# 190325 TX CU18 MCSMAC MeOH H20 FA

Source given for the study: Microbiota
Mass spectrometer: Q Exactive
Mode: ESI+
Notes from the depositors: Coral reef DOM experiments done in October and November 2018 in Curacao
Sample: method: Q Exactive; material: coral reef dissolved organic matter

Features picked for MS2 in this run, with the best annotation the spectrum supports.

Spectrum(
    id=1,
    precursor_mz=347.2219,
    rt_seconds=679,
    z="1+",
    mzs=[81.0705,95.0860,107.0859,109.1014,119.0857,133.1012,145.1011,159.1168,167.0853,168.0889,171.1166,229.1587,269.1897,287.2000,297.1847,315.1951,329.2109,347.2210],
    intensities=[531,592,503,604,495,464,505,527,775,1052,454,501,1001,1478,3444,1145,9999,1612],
    ann=["C6H9+","C7H11+","C8H11+","C8H13+","C9H11+","C10H13+","C11H13+","C12H15+","C13H11+","","C13H15+","C16H21O+","C19H25O+","","C20H25O2+","","C21H29O3+","C21H31O4+ (precursor)"]
)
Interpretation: Ion formula C21H31O4+; adduct and structure open. (p = 1.00)

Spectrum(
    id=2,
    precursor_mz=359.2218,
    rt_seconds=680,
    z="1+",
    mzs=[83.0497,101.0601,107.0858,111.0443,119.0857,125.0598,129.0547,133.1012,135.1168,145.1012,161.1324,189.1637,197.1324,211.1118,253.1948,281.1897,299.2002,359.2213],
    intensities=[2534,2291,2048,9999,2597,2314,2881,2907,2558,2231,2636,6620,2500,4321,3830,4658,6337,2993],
    ann=["C5H7O+","C5H9O2+","C8H11+","C6H7O2+","C9H11+","C7H9O2+","C6H9O3+","C10H13+","C10H15+","C11H13+","C12H17+","C14H21+","C15H17+","C15H15O+","C19H25+","C20H25O+","","C22H31O4+ (precursor)"]
)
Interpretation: Ion formula C22H31O4+; adduct and structure open. (p = 1.00)

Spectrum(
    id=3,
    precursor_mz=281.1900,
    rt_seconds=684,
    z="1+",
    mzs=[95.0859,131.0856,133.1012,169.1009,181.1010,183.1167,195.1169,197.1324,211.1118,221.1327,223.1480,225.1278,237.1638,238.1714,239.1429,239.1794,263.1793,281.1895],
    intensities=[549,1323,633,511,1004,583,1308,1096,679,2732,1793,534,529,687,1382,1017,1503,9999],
    ann=["C7H11+","C10H11+","C10H13+","C13H13+","C14H13+","C14H15+","C15H15+","C15H17+","C15H15O+","C17H17+","C17H19+","C16H17O+","C18H21+","C18H22+•","C17H19O+","C18H23+","C20H23+","C20H25O+ (precursor)"]
)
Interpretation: Ion formula C20H25O+; adduct and structure open. (p = 1.00)

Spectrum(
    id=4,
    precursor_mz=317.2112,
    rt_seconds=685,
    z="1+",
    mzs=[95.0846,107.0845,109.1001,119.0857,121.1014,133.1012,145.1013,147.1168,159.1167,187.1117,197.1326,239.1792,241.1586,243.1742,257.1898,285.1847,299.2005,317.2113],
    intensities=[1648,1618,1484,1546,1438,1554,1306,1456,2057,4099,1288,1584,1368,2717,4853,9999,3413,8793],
    ann=["","","","C9H11+","C9H13+","C10H13+","C11H13+","C11H15+","C12H15+","C13H15O+","C15H17+","C18H23+","C17H21O+","C17H23O+","C18H25O+","C19H25O2+","C20H27O2+","C20H29O3+ (precursor)"]
)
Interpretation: Ion formula C20H29O3+; adduct and structure open. (p = 1.00)

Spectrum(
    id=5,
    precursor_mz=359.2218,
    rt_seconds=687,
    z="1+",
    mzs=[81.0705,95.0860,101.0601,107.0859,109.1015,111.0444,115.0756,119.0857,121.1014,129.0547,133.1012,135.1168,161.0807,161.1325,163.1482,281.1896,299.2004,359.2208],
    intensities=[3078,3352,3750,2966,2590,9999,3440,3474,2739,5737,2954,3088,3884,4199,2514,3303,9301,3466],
    ann=["C6H9+","C7H11+","C5H9O2+","C8H11+","C8H13+","C6H7O2+","C6H11O2+","C9H11+","C9H13+","C6H9O3+","C10H13+","C10H15+","C7H13O4+","C12H17+","C12H19+","","C20H27O2+","C22H31O4+ (precursor)"]
)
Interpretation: Ion formula C22H31O4+; adduct and structure open. (p = 1.00)

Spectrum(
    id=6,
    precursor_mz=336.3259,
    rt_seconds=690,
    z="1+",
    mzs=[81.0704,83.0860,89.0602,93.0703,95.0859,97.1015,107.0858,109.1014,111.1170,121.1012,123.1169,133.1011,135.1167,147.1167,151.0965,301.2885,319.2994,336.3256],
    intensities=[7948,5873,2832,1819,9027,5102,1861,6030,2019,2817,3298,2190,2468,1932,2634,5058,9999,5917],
    ann=["C6H9+","C6H11+","","C7H9+","C7H11+","C7H13+","C8H11+","C8H13+","C8H15+","C9H13+","C9H15+","C10H13+","C10H15+","C11H15+","","","C22H39O+","C22H42NO+ (precursor)"]
)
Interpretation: C22H42NO+; most likely C22H41NO as [M+H]+. No structure assigned. (p = 0.95)

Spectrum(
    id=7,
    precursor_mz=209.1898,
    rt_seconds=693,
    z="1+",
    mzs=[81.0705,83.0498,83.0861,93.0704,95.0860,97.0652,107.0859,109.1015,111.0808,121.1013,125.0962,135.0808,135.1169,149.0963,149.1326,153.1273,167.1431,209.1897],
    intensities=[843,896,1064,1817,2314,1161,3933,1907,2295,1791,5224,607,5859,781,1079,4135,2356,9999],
    ann=["C6H9+","C5H7O+","C6H11+","C7H9+","C7H11+","C6H9O+","C8H11+","C8H13+","C7H11O+","C9H13+","C8H13O+","","C10H15+","","C11H17+","C10H17O+","C11H19O+","C14H25O+ (precursor)"]
)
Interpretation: Ion formula C14H25O+; adduct and structure open. (p = 1.00)

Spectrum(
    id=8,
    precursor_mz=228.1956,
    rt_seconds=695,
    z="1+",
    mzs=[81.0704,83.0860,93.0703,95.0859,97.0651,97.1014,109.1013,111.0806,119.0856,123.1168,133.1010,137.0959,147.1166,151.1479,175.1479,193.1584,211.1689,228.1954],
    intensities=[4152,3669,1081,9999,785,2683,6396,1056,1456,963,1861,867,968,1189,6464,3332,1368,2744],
    ann=["C6H9+","C6H11+","C7H9+","C7H11+","C6H9O+","C7H13+","C8H13+","C7H11O+","C9H11+","C9H15+","C10H13+","","C11H15+","C11H19+","C13H19+","C13H21O+","C13H23O2+","C13H26NO2+ (precursor)"]
)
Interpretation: Ion formula C13H26NO2+; adduct and structure open. Class: Fatty Acyls. (p = 1.00)
